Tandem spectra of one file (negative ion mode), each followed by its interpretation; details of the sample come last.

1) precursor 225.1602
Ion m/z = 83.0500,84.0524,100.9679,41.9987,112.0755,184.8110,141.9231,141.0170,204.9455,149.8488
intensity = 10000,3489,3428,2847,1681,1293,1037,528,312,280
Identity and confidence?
The ion is C12H21N2O2-. RT 0.1 min. Collision energy 20.
Structure candidates for C12H22N2O2 [M-H]-, most likely first: 0.20 1,8-diazacyclotetradeca-7,14-diene-7,14-diol, OC1=NCCCCCC(O)=NCCCCC1; 0.80 none of these
Peak formulas, by exact mass: 41.9987 = CNO-; 83.0500 = C5H7O-

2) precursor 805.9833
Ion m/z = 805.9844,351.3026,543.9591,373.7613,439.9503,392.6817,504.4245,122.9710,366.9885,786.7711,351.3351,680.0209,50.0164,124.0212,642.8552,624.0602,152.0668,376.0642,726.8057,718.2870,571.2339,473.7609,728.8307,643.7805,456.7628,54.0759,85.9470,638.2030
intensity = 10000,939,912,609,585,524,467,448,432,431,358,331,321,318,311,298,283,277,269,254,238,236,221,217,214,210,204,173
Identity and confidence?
Unassigned. RT 0.1 min. Collision energy 20.

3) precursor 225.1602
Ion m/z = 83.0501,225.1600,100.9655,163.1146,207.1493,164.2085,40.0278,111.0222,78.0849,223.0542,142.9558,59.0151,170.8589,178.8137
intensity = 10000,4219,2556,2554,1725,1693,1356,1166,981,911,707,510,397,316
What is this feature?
The ion is C12H21N2O2-. RT 0.5 min. Collision energy 20.
Structure candidates for C12H22N2O2 [M-H]-, most likely first: 0.13 1,8-diazacyclotetradeca-7,14-diene-7,14-diol, OC1=NCCCCCC(O)=NCCCCC1; 0.87 none of these
Peak formulas, by exact mass: 83.0501 = C5H7O-; 207.1493 = C12H19N2O- (H2O lost); 225.1600 = precursor

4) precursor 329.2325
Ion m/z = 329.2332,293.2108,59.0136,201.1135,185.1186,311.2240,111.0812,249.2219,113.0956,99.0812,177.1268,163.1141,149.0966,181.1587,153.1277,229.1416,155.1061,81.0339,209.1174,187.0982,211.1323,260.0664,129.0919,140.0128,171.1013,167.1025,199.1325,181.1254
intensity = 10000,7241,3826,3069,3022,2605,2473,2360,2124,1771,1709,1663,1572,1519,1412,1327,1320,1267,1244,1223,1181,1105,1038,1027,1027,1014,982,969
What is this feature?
The ion is C18H33O5-. RT 0.9 min. Collision energy 20.
Peak formulas, by exact mass: 59.0136 = C2H3O2-; 81.0339 = C5H5O-; 99.0812 = C6H11O-; 111.0812 = C7H11O-; 129.0919 = C7H13O2-; 149.0966 = C10H13O-; 153.1277 = C10H17O-; 181.1587 = C12H21O-; 185.1186 = C10H17O3-; 201.1135 = C10H17O4-; 249.2219 = C17H29O- (CH4O4 lost); 293.2108 = C18H29O3- (2 H2O lost); 329.2332 = precursor

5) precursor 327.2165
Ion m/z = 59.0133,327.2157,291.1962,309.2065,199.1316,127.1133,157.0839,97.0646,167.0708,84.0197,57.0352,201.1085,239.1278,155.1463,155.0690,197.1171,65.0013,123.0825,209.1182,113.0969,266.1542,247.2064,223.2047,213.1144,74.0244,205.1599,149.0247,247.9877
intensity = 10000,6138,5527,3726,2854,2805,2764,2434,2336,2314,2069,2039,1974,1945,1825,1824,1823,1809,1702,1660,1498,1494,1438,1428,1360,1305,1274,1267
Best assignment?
The ion is C18H31O5-. RT 0.9 min. Collision energy 20.
Peak formulas, by exact mass: 57.0352 = C3H5O-; 59.0133 = C2H3O2-; 113.0969 = C7H13O-; 127.1133 = C8H15O-; 149.0247 = C8H5O3-; 167.0708 = C9H11O3-; 197.1171 = C11H17O3-; 205.1599 = C14H21O-; 209.1182 = C12H17O3-; 239.1278 = C13H19O4- (C5H12O lost); 247.2064 = C17H27O- (CH4O4 lost); 291.1962 = C18H27O3- (2 H2O lost); 309.2065 = C18H29O4- (H2O lost); 327.2157 = precursor

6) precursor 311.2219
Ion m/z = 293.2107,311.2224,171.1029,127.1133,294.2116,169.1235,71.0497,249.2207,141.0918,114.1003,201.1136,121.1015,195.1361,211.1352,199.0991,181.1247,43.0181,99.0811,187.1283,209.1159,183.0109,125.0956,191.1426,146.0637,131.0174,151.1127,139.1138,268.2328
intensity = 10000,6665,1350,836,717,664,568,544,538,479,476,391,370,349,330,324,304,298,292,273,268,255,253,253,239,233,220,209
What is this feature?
The ion is C18H31O4-. Likely class: Fatty Acyls. RT 0.9 min. Collision energy 20.
Peak formulas, by exact mass: 71.0497 = C4H7O-; 127.1133 = C8H15O-; 141.0918 = C8H13O2-; 169.1235 = C10H17O2-; 171.1029 = C9H15O3-; 201.1136 = C10H17O4-; 249.2207 = C17H29O- (CH2O3 lost); 293.2107 = C18H29O3- (H2O lost); 311.2224 = precursor

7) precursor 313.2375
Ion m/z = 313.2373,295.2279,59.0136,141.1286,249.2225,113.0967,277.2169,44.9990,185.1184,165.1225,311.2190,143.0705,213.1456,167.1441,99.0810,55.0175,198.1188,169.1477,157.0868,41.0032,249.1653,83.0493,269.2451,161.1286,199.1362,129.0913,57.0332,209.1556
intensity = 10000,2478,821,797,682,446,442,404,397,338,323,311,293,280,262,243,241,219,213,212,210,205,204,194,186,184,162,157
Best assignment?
The ion is C18H33O4-. RT 0.9 min. Collision energy 20.
Peak formulas, by exact mass: 41.0032 = C2HO-; 44.9990 = CHO2-; 59.0136 = C2H3O2-; 83.0493 = C5H7O-; 99.0810 = C6H11O-; 113.0967 = C7H13O-; 129.0913 = C7H13O2-; 141.1286 = C9H17O-; 143.0705 = C7H11O3-; 157.0868 = C8H13O3-; 167.1441 = C11H19O-; 185.1184 = C10H17O3-; 249.2225 = C17H29O- (CH2O2 + H2O lost); 277.2169 = C18H29O2- (2 H2O lost); 295.2279 = C18H31O3- (H2O lost); 313.2373 = precursor

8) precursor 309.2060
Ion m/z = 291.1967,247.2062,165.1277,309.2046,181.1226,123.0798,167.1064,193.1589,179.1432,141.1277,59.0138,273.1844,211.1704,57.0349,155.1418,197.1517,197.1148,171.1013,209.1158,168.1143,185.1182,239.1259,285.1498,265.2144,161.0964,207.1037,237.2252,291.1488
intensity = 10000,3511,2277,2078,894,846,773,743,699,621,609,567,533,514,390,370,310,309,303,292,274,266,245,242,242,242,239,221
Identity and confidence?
The ion is C18H29O4-. Likely class: Fatty Acyls. RT 1.0 min. Collision energy 20.
Peak formulas, by exact mass: 57.0349 = C3H5O-; 59.0138 = C2H3O2-; 141.1277 = C9H17O-; 165.1277 = C11H17O-; 167.1064 = C10H15O2-; 179.1432 = C12H19O-; 181.1226 = C11H17O2-; 193.1589 = C13H21O-; 211.1704 = C13H23O2- (C5H6O2 lost); 247.2062 = C17H27O- (CH2O3 lost); 273.1844 = C18H25O2- (2 H2O lost); 291.1967 = C18H27O3- (H2O lost); 309.2046 = precursor

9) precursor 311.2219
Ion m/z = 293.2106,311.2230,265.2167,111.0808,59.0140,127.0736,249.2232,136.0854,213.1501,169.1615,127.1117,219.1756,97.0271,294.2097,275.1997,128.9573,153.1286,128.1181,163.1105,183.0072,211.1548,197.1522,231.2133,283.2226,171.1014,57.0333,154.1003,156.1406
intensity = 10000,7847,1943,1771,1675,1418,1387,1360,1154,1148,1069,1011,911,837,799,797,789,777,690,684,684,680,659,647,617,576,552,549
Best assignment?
The ion is C18H31O4-. Likely class: Fatty Acyls. RT 1.0 min. Collision energy 20.
Peak formulas, by exact mass: 59.0140 = C2H3O2-; 111.0808 = C7H11O-; 127.1117 = C8H15O-; 153.1286 = C10H17O-; 171.1014 = C9H15O3-; 219.1756 = C15H23O- (C3H8O3 lost); 265.2167 = C17H29O2- (CH2O2 lost); 293.2106 = C18H29O3- (H2O lost); 311.2230 = precursor

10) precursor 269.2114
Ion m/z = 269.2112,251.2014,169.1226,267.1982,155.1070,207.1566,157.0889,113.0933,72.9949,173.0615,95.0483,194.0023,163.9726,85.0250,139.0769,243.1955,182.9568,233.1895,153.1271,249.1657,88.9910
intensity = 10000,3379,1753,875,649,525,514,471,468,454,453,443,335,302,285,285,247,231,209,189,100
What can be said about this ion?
The ion is C16H29O3-. Likely class: Fatty Acyls. RT 1.0 min. Collision energy 20.
Peak formulas, by exact mass: 139.0769 = C8H11O2-; 155.1070 = C9H15O2-; 169.1226 = C10H17O2-; 233.1895 = C16H25O- (2 H2O lost); 243.1955 = C14H27O3- (C2H2 lost); 251.2014 = C16H27O2- (H2O lost); 269.2112 = precursor

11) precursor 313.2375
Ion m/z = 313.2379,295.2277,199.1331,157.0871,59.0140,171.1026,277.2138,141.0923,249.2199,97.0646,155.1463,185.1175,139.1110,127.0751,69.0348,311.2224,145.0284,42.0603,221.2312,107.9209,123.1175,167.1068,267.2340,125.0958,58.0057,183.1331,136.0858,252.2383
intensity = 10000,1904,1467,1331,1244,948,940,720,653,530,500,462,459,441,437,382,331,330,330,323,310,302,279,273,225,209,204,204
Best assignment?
The ion is C18H33O4-. RT 1.0 min. Collision energy 20.
Peak formulas, by exact mass: 59.0140 = C2H3O2-; 69.0348 = C4H5O-; 123.1175 = C9H15-; 141.0923 = C8H13O2-; 157.0871 = C8H13O3-; 167.1068 = C10H15O2-; 171.1026 = C9H15O3-; 185.1175 = C10H17O3-; 199.1331 = C11H19O3-; 295.2277 = C18H31O3- (H2O lost); 313.2379 = precursor

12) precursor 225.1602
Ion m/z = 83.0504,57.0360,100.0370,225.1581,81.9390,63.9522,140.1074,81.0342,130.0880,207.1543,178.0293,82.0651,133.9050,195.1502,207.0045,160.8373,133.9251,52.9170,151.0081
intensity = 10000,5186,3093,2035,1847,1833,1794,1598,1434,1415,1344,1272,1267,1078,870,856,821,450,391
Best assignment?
The ion is C12H21N2O2-. RT 1.0 min. Collision energy 20.
Peak formulas, by exact mass: 81.0342 = C5H5O-; 82.0651 = C5H8N-; 83.0504 = C5H7O-; 130.0880 = C6H12NO2- (C6H9N lost); 140.1074 = C8H14NO- (C4H7NO lost); 195.1502 = C11H19N2O- (CH2O lost); 225.1581 = precursor

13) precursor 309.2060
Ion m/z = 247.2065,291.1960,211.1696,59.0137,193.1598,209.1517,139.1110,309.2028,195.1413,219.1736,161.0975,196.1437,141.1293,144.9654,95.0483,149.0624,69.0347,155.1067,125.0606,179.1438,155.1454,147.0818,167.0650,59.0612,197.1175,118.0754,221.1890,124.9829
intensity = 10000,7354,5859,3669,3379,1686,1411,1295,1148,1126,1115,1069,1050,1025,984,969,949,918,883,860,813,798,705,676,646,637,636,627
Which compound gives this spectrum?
Ion C18H29O4-, likely [M-H]- of C18H30O4; structure open. Likely class: Fatty Acyls. RT 1.1 min. Collision energy 20.
Peak formulas, by exact mass: 59.0137 = C2H3O2-; 69.0347 = C4H5O-; 125.0606 = C7H9O2-; 147.0818 = C10H11O-; 155.1067 = C9H15O2-; 161.0975 = C11H13O-; 179.1438 = C12H19O-; 193.1598 = C13H21O-; 197.1175 = C11H17O3-; 211.1696 = C13H23O2- (C5H6O2 lost); 247.2065 = C17H27O- (CH2O3 lost); 291.1960 = C18H27O3- (H2O lost); 309.2028 = precursor

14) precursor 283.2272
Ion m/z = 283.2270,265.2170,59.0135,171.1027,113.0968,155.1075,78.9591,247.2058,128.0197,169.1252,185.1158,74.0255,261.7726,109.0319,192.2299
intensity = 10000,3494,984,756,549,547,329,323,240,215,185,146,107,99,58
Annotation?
The ion is C17H31O3-. RT 1.2 min. Collision energy 20.
Peak formulas, by exact mass: 59.0135 = C2H3O2-; 113.0968 = C7H13O-; 155.1075 = C9H15O2-; 171.1027 = C9H15O3-; 247.2058 = C17H27O- (2 H2O lost); 265.2170 = C17H29O2- (H2O lost); 283.2270 = precursor

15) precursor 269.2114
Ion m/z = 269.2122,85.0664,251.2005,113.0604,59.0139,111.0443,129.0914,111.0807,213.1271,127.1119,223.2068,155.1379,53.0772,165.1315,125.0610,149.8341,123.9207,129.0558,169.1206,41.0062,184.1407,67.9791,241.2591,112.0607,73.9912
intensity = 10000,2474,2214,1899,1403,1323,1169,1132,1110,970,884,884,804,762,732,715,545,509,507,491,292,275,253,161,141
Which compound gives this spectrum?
The ion is C16H29O3-. RT 1.2 min. Collision energy 20.
Peak formulas, by exact mass: 59.0139 = C2H3O2-; 85.0664 = C5H9O-; 111.0443 = C6H7O2-; 111.0807 = C7H11O-; 113.0604 = C6H9O2-; 125.0610 = C7H9O2-; 127.1119 = C8H15O-; 129.0558 = C6H9O3-; 129.0914 = C7H13O2-; 223.2068 = C15H27O- (CH2O2 lost); 251.2005 = C16H27O2- (H2O lost); 269.2122 = precursor

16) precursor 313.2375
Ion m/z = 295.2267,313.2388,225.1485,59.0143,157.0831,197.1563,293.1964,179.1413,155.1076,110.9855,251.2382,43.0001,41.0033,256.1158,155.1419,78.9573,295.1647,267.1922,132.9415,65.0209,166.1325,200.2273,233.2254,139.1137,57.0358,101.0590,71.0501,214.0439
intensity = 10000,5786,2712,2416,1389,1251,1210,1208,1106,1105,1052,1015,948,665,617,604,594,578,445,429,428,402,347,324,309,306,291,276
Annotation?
The ion is C18H33O4-. Likely class: Fatty Acyls. RT 1.2 min. Collision energy 20.
Peak formulas, by exact mass: 41.0033 = C2HO-; 59.0143 = C2H3O2-; 155.1076 = C9H15O2-; 225.1485 = C13H21O3- (C5H12O lost); 251.2382 = C17H31O- (CH2O3 lost); 295.2267 = C18H31O3- (H2O lost); 313.2388 = precursor

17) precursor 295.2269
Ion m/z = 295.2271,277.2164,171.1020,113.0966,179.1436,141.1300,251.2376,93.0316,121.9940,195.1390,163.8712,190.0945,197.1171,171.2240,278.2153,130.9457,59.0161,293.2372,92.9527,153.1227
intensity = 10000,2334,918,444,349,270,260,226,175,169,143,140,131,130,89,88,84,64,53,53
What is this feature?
The ion is C18H31O3-. Likely class: Fatty Acyls. RT 1.2 min. Collision energy 20.
Peak formulas, by exact mass: 113.0966 = C7H13O-; 171.1020 = C9H15O3-; 179.1436 = C12H19O-; 195.1390 = C12H19O2-; 197.1171 = C11H17O3- (C7H14 lost); 251.2376 = C17H31O- (CO2 lost); 277.2164 = C18H29O2- (H2O lost); 295.2271 = precursor

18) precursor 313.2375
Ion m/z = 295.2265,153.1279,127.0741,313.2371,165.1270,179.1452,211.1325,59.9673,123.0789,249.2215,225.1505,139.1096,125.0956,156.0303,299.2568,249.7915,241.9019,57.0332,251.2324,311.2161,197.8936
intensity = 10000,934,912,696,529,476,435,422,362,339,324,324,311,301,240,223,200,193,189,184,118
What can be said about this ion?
The ion is C18H33O4-. RT 1.3 min. Collision energy 20.
Peak formulas, by exact mass: 153.1279 = C10H17O-; 211.1325 = C12H19O3-; 295.2265 = C18H31O3- (H2O lost); 313.2371 = precursor

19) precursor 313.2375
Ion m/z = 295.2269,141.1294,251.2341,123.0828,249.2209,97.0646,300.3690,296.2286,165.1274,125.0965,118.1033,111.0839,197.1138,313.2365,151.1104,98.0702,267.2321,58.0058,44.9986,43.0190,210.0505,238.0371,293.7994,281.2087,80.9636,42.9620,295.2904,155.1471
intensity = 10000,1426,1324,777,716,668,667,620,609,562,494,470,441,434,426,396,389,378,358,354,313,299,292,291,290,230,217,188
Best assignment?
The ion is C18H33O4-. Likely class: Fatty Acyls. RT 1.3 min. Collision energy 20.
Peak formulas, by exact mass: 125.0965 = C8H13O-; 165.1274 = C11H17O-; 249.2209 = C17H29O- (CH2O2 + H2O lost); 295.2269 = C18H31O3- (H2O lost); 313.2365 = precursor

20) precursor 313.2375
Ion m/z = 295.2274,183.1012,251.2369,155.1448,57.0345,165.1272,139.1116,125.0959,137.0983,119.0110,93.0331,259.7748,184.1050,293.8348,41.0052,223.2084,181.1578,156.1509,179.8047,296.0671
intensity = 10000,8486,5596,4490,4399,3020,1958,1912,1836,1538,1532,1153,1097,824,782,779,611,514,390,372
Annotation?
The ion is C18H33O4-. RT 1.4 min. Collision energy 20.
Peak formulas, by exact mass: 57.0345 = C3H5O-; 139.1116 = C9H15O-; 165.1272 = C11H17O-; 251.2369 = C17H31O- (CH2O3 lost); 295.2274 = C18H31O3- (H2O lost)

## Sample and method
Source given for the study: Mesocricetus auratus
MS platform: Agilent 6545 QTOF
Sample: chromatography: Reversed phase; Agilent InfinityLab Poroshell 120 EC-C18 (100 x 3mm,2.7um); material: Brain
Project: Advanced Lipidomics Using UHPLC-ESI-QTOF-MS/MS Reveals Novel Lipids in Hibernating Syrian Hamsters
